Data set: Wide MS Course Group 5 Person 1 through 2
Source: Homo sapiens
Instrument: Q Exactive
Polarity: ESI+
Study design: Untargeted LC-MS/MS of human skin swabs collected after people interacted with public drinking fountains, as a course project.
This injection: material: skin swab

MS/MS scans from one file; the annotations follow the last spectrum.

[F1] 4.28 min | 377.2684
Abundant (> 33 %): 81.0704 [C6H9+] 93.0704 [C7H9+] 95.0859 [C7H11+] 99.0446 [C5H7O2+] 107.0858 [C8H11+] 109.0664 121.1013 [C9H13+] 123.0806 125.0962 127.1120 [C8H15O+] 133.1015 [C10H13+] 149.0963 [C10H13O+] 155.1065 [C9H15O2+] 209.1169 [C12H17O3+]
[F2] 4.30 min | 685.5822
Abundant (> 33 %): 240.2319 [C15H30NO+] | Less abundant (8–33 %): 241.2352 343.2951 [C19H39N2O3+]
[F3] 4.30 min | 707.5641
Abundant (> 33 %): 365.2772 | Less abundant (8–33 %): 126.0526 [C4H9NNaO2+] 240.2319 [C15H30NO+] 262.2138 [C15H29NNaO+] 307.2715 366.2803 | Low abundance (≤ 8 %): 263.2172 308.2747
[F4] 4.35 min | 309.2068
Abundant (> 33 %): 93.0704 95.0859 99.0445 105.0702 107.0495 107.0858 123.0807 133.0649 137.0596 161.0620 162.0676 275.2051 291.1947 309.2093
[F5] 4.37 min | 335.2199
Abundant (> 33 %): 81.0704 [C6H9+] 93.0703 [C7H9+] 95.0859 [C7H11+] 107.0859 [C8H11+] 109.0663 109.1016 [C8H13+] 119.0857 [C9H11+] 121.1013 [C9H13+] 123.0805 125.0962 135.0804 [C9H11O+] 151.1116 [C10H15O+] 167.1067 [C10H15O2+] 317.2150

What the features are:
F1 (377.2684): The ion is best explained as C23H37O4+.
F2 (685.5822): Composition C38H77N4O6+; not identified further.
Possible structures for C19H38N2O3 [2M+H]+ (probability): Lauramidopropyl betaine, CCCCCCCCCCCC(=O)NCCC[N+](C)(C)CC(=O)[O-] 0.30 | something else 0.70
F3 (707.5641): Composition C38H76N4NaO6+; not identified further.
F4 (309.2068): Not annotated.
F5 (335.2199): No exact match. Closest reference: FA 18:3;O2 ([M+H-H2O]+ 293.2111), shifted by +42.0106 (+C2H2O). Ion formula C20H31O4+. The formula is firmer than the structure.
